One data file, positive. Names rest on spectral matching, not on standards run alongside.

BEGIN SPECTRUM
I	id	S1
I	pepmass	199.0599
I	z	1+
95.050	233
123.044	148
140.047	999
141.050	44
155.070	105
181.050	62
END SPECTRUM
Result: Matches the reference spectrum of Syringic acid. Formula C9H10O5, ion [M+H]+, structure COc1cc(C(=O)O)cc(OC)c1O. (Benzenoids > Benzene and substituted derivatives). RT = 121 s.
Peaks: 181.050 C9H9O4+ (loss of H2O); 155.070 C8H11O3+ (loss of CO2); 140.047 C7H8O3+•; 123.044 C7H7O2+ (loss of C2H4O3); 95.050 C6H7O+

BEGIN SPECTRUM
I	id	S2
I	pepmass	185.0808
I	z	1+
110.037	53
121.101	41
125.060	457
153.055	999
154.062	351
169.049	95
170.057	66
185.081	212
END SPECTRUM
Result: C9H12O4, seen as [M+H]+. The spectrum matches 3,4,5-Trimethoxyphenol, COc1cc(O)cc(OC)c1OC (MSI level 2). Belongs to Benzenoids > Phenols. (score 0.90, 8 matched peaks). RT = 123 s.
Peaks: 185.081 C9H13O4+ (precursor); 154.062 C8H10O3+•; 153.055 C8H9O3+ (loss of CH4O); 125.060 C7H9O2+ (loss of C2H4O2)

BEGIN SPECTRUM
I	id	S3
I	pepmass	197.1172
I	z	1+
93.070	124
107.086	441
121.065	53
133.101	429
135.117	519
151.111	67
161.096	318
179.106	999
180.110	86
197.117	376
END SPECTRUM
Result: C11H16O3, seen as [M+H]+. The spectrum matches Loliolide, CC1(C)CC(O)CC2(C)OC(=O)C=C12 (MSI level 2). RT = 125 s.
Peaks: 197.117 C11H17O3+ (precursor); 179.106 C11H15O2+ (loss of H2O); 161.096 C11H13O+ (loss of 2 H2O); 151.111 C10H15O+ (loss of CH2O2); 121.065 C8H9O+ (loss of C3H8O2); 107.086 C8H11+ (loss of C3H6O3); 93.070 C7H9+

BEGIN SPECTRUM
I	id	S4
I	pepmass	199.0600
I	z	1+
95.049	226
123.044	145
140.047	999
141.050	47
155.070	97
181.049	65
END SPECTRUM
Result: [M+H]+, C9H10O5, O(C)c1cc(C(=O)O)cc(OC)c1O, Syringic acid [level 2]. RT = 132 s.
Peaks: 181.049 C9H9O4+ (loss of H2O); 155.070 C8H11O3+ (loss of CO2); 140.047 C7H8O3+•; 123.044 C7H7O2+ (loss of C2H4O3); 95.049 C6H7O+

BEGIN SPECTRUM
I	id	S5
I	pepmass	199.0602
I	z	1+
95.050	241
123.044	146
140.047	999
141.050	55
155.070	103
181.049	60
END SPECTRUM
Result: Level 2: Syringic acid | C9H10O5 | [M+H]+ | COc1cc(C(=O)O)cc(OC)c1O. RT = 141 s.
Peaks: 181.049 C9H9O4+ (loss of H2O); 155.070 C8H11O3+ (loss of CO2); 140.047 C7H8O3+•; 123.044 C7H7O2+ (loss of C2H4O3); 95.050 C6H7O+

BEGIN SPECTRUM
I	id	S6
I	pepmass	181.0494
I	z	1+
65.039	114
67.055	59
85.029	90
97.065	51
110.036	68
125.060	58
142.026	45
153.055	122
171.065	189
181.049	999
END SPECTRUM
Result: [M+H-H2O]+, C9H10O5, c1c(C(=O)O)cc(OC)c(O)c1OC, Syringic acid [level 2]. RT = 146 s.
Peaks: 181.049 C9H9O4+ (precursor); 153.055 C8H9O3+ (loss of CO); 142.026 C6H6O4+•; 125.060 C7H9O2+ (loss of C2O2); 110.036 C6H6O2+•; 97.065 C6H9O+ (loss of C3O3); 85.029 C4H5O2+ (loss of C5H4O2); 67.055 C5H7+; 65.039 C5H5+

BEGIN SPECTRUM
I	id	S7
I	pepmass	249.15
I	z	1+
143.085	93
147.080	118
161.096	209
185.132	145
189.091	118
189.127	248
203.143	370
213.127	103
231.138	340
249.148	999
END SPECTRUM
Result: C15H20O3, [M+H]+: Terrecyclic Acid or an isomer (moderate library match). C=C1C(=O)CC2C3CCC(C(=O)O)C12CC3(C)C The isomer Damsin (C=C1C(=O)OC2C1CCC(C)C1CCC(=O)C12C) fits about as well. Class: Lipids and lipid-like molecules > Prenol lipids. RT = 182 s.
Peaks: 249.148 C15H21O3+ (precursor); 231.138 C15H19O2+ (loss of H2O); 213.127 C15H17O+ (loss of 2 H2O); 203.143 C14H19O+ (loss of CH2O2); 189.127 C13H17O+ (loss of C2H4O2); 185.132 C14H17+ (loss of CH2O2 + H2O); 161.096 C11H13O+ (loss of C4H8O2); 147.080 C10H11O+; 143.085 C11H11+

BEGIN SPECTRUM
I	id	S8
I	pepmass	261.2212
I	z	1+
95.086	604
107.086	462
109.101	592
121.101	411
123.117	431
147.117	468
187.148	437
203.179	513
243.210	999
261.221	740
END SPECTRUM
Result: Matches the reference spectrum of FA 18:3: C18H30O2, ion [M+H-H2O]+. RT = 190 s.
Peaks: 261.221 C18H29O+ (precursor); 243.210 C18H27+ (loss of H2O); 203.179 C15H23+ (loss of C3H6O); 187.148 C14H19+ (loss of C4H10O); 147.117 C11H15+; 109.101 C8H13+; 107.086 C8H11+; 95.086 C7H11+

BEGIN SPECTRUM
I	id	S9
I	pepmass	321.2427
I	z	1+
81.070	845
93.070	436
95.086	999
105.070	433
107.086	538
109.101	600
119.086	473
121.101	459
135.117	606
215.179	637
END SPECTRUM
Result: C20H32O3, [M+H]+: CC1=CCC(C(C)(C)O)CCC(C)=CCCC(C(=O)O)=CCC1 or an isomer (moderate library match). RT = 197 s.
Peaks: 215.179 C16H23+; 119.086 C9H11+; 109.101 C8H13+; 107.086 C8H11+; 105.070 C8H9+; 95.086 C7H11+; 93.070 C7H9+; 81.070 C6H9+

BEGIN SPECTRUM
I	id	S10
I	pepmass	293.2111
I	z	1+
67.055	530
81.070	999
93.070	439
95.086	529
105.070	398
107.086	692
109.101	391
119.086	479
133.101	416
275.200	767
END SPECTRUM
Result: Lipid FA 18:2;O3 (C18H32O5, [M+H-2H2O]+), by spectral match. RT = 201 s.
Peaks: 275.200 C18H27O2+ (loss of H2O); 119.086 C9H11+; 109.101 C8H13+; 107.086 C8H11+; 105.070 C8H9+; 95.086 C7H11+; 93.070 C7H9+; 81.070 C6H9+; 67.055 C5H7+

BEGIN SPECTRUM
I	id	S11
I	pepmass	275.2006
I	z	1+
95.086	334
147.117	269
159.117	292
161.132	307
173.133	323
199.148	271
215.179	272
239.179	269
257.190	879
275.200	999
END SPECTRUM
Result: Formula C18H26O2, ion [M+H]+. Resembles (5alpha)-Estrane-3,17-dione (CC12CCC3C4CCC(=O)CC4CCC3C1CCC2=O) but not peak for peak; possibly an isomer. Could also be Nandrolone (CC12CCC3C4CCC(=O)C=C4CCC3C1CCC2O). Compound class: Lipids and lipid-like molecules > Steroids and steroid derivatives. RT = 212 s.
Peaks: 275.200 C18H27O2+ (precursor); 257.190 C18H25O+ (loss of H2O); 239.179 C18H23+ (loss of 2 H2O); 215.179 C16H23+ (loss of C2H4O2); 199.148 C15H19+ (loss of C3H8O2); 173.133 C13H17+; 161.132 C12H17+; 159.117 C12H15+; 147.117 C11H15+; 95.086 C7H11+

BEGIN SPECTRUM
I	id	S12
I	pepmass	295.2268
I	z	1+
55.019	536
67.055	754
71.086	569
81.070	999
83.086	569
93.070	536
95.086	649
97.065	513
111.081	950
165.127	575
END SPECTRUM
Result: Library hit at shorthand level: FA 18:3;O | C18H30O3 | [M+H]+. Only the carbons, unsaturation and extra oxygens of the chain are known. Compound class: fatty acid. RT = 213 s.
Peaks: 165.127 C11H17O+; 97.065 C6H9O+; 95.086 C7H11+; 93.070 C7H9+; 83.086 C6H11+; 81.070 C6H9+; 71.086 C5H11+; 67.055 C5H7+

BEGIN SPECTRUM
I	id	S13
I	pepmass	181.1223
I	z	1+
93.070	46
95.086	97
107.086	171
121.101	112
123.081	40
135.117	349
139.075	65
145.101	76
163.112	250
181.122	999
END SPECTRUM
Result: Dihydroactinidiolide, C11H16O2, [M+H]+, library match (level 2). SMILES CC1(C)CCCC2(C)OC(=O)C=C12. Class: Organoheterocyclic compounds > Benzofurans. RT = 224 s.
Peaks: 181.122 C11H17O2+ (precursor); 163.112 C11H15O+ (loss of H2O); 145.101 C11H13+ (loss of 2 H2O); 139.075 C8H11O2+ (loss of C3H6); 123.081 C8H11O+ (loss of C3H6O); 107.086 C8H11+ (loss of C3H6O2); 95.086 C7H11+ (loss of C4H6O2); 93.070 C7H9+ (loss of C4H8O2)

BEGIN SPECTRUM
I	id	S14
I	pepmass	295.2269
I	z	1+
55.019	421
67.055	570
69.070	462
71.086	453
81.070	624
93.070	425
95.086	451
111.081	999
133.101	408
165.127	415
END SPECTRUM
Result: Formula only (level 4): C18H30O3, [M+H]+. RT = 233 s.
Peaks: 165.127 C11H17O+; 111.081 C7H11O+; 95.086 C7H11+; 93.070 C7H9+; 81.070 C6H9+; 71.086 C5H11+; 69.070 C5H9+; 67.055 C5H7+; 55.019 C3H3O+

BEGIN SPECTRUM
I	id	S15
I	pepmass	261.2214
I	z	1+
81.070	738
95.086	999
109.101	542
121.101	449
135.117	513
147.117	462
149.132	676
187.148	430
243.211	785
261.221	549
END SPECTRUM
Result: C18H30O2, seen as [M+H-H2O]+: FA 18:3. Belongs to fatty acid. RT = 236 s.
Peaks: 261.221 C18H29O+ (precursor); 243.211 C18H27+ (loss of H2O); 187.148 C14H19+ (loss of C4H10O); 149.132 C11H17+; 147.117 C11H15+; 109.101 C8H13+; 95.086 C7H11+; 81.070 C6H9+

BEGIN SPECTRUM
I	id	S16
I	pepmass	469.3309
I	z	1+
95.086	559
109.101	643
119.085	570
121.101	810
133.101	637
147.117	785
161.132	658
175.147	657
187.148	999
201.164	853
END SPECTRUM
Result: C30H44O4, [M+H]+: CC1(C(=O)O)CCC2(C)CCC3(C)C(=C2C1)CC(=O)C1C2(C)CCC(=O)C(C)(C)C2CCC13C or an isomer (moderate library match). RT = 247 s.
Peaks: 187.148 C14H19+; 175.147 C13H19+; 161.132 C12H17+; 147.117 C11H15+; 119.085 C9H11+; 109.101 C8H13+; 95.086 C7H11+

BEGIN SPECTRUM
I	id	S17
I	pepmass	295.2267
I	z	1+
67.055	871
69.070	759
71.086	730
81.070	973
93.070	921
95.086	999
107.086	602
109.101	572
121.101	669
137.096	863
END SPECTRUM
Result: FA 18:3;O, C18H30O3, [M+H]+ (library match). RT = 249 s.
Peaks: 137.096 C9H13O+; 109.101 C8H13+; 107.086 C8H11+; 95.086 C7H11+; 93.070 C7H9+; 81.070 C6H9+; 71.086 C5H11+; 69.070 C5H9+; 67.055 C5H7+

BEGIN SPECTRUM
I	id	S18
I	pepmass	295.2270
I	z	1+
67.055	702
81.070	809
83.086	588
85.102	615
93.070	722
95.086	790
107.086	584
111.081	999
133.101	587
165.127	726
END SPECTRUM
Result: Formula only (level 4): C18H30O3, [M+H]+. RT = 253 s.
Peaks: 165.127 C11H17O+; 111.081 C7H11O+; 107.086 C8H11+; 95.086 C7H11+; 93.070 C7H9+; 85.102 C6H13+; 83.086 C6H11+; 81.070 C6H9+; 67.055 C5H7+

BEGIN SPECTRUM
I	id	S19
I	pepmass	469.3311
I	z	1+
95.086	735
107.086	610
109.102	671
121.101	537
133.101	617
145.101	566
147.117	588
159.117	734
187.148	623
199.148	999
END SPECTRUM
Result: Level 3: C30H44O4 | [M+H]+ | CC1(C(=O)O)CCC2(C)CCC3(C)C(=C2C1)CC(=O)C1C2(C)CCC(=O)C(C)(C)C2CCC13C or isomer. RT = 253 s.
Peaks: 199.148 C15H19+; 187.148 C14H19+; 159.117 C12H15+; 147.117 C11H15+; 145.101 C11H13+; 109.102 C8H13+; 107.086 C8H11+; 95.086 C7H11+

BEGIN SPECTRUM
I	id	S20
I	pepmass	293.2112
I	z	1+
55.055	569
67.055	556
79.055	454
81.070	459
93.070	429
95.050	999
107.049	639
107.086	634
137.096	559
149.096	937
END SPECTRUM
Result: FA 18:3;O2, C18H30O4, [M+H-H2O]+ (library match). RT = 264 s.
Peaks: 149.096 C10H13O+; 137.096 C9H13O+; 107.086 C8H11+; 107.049 C7H7O+; 95.050 C6H7O+; 93.070 C7H9+; 81.070 C6H9+; 79.055 C6H7+; 67.055 C5H7+; 55.055 C4H7+

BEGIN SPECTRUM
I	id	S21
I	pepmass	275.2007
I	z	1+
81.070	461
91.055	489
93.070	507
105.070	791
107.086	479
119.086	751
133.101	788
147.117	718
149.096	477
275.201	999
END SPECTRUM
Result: No annotation. RT = 264 s

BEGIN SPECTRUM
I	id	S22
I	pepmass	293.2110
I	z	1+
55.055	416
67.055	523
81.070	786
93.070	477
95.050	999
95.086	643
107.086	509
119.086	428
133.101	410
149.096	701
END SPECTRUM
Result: Lipid FA 18:3;O2 (C18H30O4, [M+H-H2O]+), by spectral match. Compound class: fatty acid. RT = 267 s.
Peaks: 149.096 C10H13O+; 119.086 C9H11+; 107.086 C8H11+; 95.086 C7H11+; 95.050 C6H7O+; 93.070 C7H9+; 81.070 C6H9+; 67.055 C5H7+; 55.055 C4H7+

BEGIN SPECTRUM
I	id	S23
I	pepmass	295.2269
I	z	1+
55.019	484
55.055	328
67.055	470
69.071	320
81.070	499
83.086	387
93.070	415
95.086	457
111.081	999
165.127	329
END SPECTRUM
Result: Formula C18H30O3 ([M+H]+), rings plus double bonds: 4. No structure assigned. RT = 270 s.
Peaks: 165.127 C11H17O+; 111.081 C7H11O+; 95.086 C7H11+; 93.070 C7H9+; 83.086 C6H11+; 81.070 C6H9+; 69.071 C5H9+; 67.055 C5H7+; 55.055 C4H7+; 55.019 C3H3O+

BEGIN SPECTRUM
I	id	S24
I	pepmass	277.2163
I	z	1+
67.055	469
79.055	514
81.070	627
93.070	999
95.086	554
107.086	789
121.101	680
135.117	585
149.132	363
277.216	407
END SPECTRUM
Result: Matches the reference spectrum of FA 18:4: C18H28O2, ion [M+H]+. Belongs to fatty acid. RT = 272 s.
Peaks: 277.216 C18H29O2+ (precursor); 149.132 C11H17+; 107.086 C8H11+; 95.086 C7H11+; 93.070 C7H9+; 81.070 C6H9+; 79.055 C6H7+; 67.055 C5H7+

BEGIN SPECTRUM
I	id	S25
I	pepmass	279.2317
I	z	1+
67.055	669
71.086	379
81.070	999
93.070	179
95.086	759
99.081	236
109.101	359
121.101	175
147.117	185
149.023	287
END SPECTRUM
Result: [M+H-H2O]+ of FA 18:2;O, C18H32O3; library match, given at the level the spectrum supports. RT = 282 s.
Peaks: 147.117 C11H15+; 109.101 C8H13+; 99.081 C6H11O+; 95.086 C7H11+; 93.070 C7H9+; 81.070 C6H9+; 71.086 C5H11+; 67.055 C5H7+

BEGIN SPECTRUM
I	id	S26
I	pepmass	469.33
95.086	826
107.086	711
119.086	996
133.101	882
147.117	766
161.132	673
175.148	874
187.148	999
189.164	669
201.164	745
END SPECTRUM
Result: No annotation. RT = 283 s

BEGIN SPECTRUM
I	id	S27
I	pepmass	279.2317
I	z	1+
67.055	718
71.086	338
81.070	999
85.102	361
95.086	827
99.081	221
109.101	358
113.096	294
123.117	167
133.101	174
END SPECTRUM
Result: FA 18:2;O, C18H32O3, [M+H-H2O]+ (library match). Only the carbons, unsaturation and extra oxygens of the chain are known. RT = 291 s.
Peaks: 113.096 C7H13O+; 109.101 C8H13+; 99.081 C6H11O+; 95.086 C7H11+; 85.102 C6H13+; 81.070 C6H9+; 71.086 C5H11+; 67.055 C5H7+

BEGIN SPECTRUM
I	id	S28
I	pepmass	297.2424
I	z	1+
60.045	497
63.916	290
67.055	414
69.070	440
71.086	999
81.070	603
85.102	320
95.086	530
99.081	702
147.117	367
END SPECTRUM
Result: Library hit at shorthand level: FA 18:1;O2 | C18H34O4 | [M+H-H2O]+. The places of the oxygens and of any double bond are not determined. RT = 292 s.
Peaks: 147.117 C11H15+; 99.081 C6H11O+; 95.086 C7H11+; 85.102 C6H13+; 81.070 C6H9+; 71.086 C5H11+; 69.070 C5H9+; 67.055 C5H7+

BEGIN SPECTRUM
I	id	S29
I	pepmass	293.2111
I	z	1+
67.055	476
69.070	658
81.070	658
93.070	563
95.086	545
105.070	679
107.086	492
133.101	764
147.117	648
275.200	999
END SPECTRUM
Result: FA 18:2;O3, C18H32O5, [M+H-2H2O]+ (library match). Only the carbons, unsaturation and extra oxygens of the chain are known. RT = 308 s.
Peaks: 275.200 C18H27O2+ (loss of H2O); 147.117 C11H15+; 107.086 C8H11+; 105.070 C8H9+; 95.086 C7H11+; 93.070 C7H9+; 81.070 C6H9+; 69.070 C5H9+; 67.055 C5H7+

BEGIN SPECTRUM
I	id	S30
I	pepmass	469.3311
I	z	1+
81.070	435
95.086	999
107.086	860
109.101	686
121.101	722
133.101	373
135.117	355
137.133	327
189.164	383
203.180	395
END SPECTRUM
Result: Not annotated. RT = 311 s

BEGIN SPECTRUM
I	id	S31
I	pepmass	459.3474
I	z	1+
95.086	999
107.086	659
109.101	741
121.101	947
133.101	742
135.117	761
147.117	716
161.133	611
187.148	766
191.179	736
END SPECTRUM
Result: Level 2: Platanic acid | C29H46O4 | [M+H]+ | CC(=O)C1CCC2(C(=O)O)CCC3(C)C(CCC4C5(C)CCC(O)C(C)(C)C5CCC43C)C12. Compound class: Lipids and lipid-like molecules > Steroids and steroid derivatives. RT = 313 s.
Peaks: 191.179 C14H23+; 187.148 C14H19+; 161.133 C12H17+; 147.117 C11H15+; 109.101 C8H13+; 107.086 C8H11+; 95.086 C7H11+

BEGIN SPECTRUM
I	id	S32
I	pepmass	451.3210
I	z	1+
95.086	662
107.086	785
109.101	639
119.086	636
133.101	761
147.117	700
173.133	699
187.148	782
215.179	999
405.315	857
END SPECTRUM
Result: [M+H]+ of C30H42O3. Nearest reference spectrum Dysolenticin B, CC(C)=CC1C=C(C2CCC3(C)C4=CCC5C(C)(C)C(=O)CCC5(C)C4CCC23C)C(=O)O1; the fit is partial, so an isomer is as likely. Compound class: Lipids and lipid-like molecules > Prenol lipids. RT = 313 s.
Peaks: 405.315 C29H41O+ (loss of CH2O2); 215.179 C16H23+; 187.148 C14H19+; 173.133 C13H17+; 147.117 C11H15+; 119.086 C9H11+; 107.086 C8H11+

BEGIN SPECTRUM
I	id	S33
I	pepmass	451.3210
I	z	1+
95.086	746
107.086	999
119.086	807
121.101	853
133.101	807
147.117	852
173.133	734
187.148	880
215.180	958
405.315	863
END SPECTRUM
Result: Level 3: C30H42O3 | [M+H]+ | Dysolenticin B or isomer | CC(C)=CC1C=C(C2CCC3(C)C4=CCC5C(C)(C)C(=O)CCC5(C)C4CCC23C)C(=O)O1. Belongs to Lipids and lipid-like molecules > Prenol lipids. RT = 314 s.
Peaks: 405.315 C29H41O+ (loss of CH2O2); 215.180 C16H23+; 187.148 C14H19+; 173.133 C13H17+; 147.117 C11H15+; 119.086 C9H11+; 107.086 C8H11+

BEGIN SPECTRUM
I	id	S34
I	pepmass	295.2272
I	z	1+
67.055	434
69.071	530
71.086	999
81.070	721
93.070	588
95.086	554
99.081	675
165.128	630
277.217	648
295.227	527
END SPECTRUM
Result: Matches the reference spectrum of FA 18:3;O: C18H30O3, ion [M+H]+. RT = 316 s.
Peaks: 295.227 C18H31O3+ (precursor); 277.217 C18H29O2+ (loss of H2O); 165.128 C11H17O+; 99.081 C6H11O+; 95.086 C7H11+; 93.070 C7H9+; 81.070 C6H9+; 71.086 C5H11+; 69.071 C5H9+; 67.055 C5H7+

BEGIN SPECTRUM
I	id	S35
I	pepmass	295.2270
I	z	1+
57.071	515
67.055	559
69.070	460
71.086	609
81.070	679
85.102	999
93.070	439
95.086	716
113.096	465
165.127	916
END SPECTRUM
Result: C18H30O3, seen as [M+H]+: FA 18:3;O. Only the carbons, unsaturation and extra oxygens of the chain are known. Class: fatty acid. RT = 320 s.
Peaks: 165.127 C11H17O+; 113.096 C7H13O+; 95.086 C7H11+; 93.070 C7H9+; 85.102 C6H13+; 81.070 C6H9+; 71.086 C5H11+; 69.070 C5H9+; 67.055 C5H7+; 57.071 C4H9+

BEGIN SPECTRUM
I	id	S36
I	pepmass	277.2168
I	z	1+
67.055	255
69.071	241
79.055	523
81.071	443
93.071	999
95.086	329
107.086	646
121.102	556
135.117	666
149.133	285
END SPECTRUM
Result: [M+H-H2O]+ of FA 18:3;O, C18H30O3; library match, given at the level the spectrum supports. RT = 325 s.
Peaks: 149.133 C11H17+; 107.086 C8H11+; 95.086 C7H11+; 93.071 C7H9+; 81.071 C6H9+; 79.055 C6H7+; 69.071 C5H9+; 67.055 C5H7+

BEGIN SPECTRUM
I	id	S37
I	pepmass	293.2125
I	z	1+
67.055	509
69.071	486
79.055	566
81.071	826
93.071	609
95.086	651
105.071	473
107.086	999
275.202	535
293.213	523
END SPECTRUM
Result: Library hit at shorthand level: FA 18:3;O2 | C18H30O4 | [M+H-H2O]+. RT = 326 s.
Peaks: 293.213 C18H29O3+ (precursor); 275.202 C18H27O2+ (loss of H2O); 107.086 C8H11+; 105.071 C8H9+; 95.086 C7H11+; 93.071 C7H9+; 81.071 C6H9+; 79.055 C6H7+; 69.071 C5H9+; 67.055 C5H7+

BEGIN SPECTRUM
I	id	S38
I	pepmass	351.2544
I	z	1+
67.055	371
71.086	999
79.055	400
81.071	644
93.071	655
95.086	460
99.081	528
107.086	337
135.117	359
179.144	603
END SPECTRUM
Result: Formula C21H34O4, ion [M+H]+. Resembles 10-Gingerol (CCCCCCCCCC(O)CC(=O)CCc1ccc(O)c(OC)c1) but not peak for peak; possibly an isomer. Chain isomers are possible. Class: Benzenoids > Phenols. RT = 327 s.
Peaks: 107.086 C8H11+; 95.086 C7H11+; 93.071 C7H9+; 81.071 C6H9+; 79.055 C6H7+; 71.086 C5H11+; 67.055 C5H7+

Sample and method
Sample origin: Euphorbiaceae
Mass spectrometer: Q-Exactive Plus
Study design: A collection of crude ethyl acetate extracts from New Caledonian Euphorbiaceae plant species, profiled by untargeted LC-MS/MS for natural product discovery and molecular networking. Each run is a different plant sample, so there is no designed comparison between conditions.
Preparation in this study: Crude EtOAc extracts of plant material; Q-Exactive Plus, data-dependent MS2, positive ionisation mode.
This injection: method: Q-Exactive Plus, ddMS2, positive mode; material: plant crude extract; extract: ethyl acetate; setting: New Caledonia
Study: New Caledonian Euphorbiaceae part1
Keywords: euphorbiaceae, new-caledonia
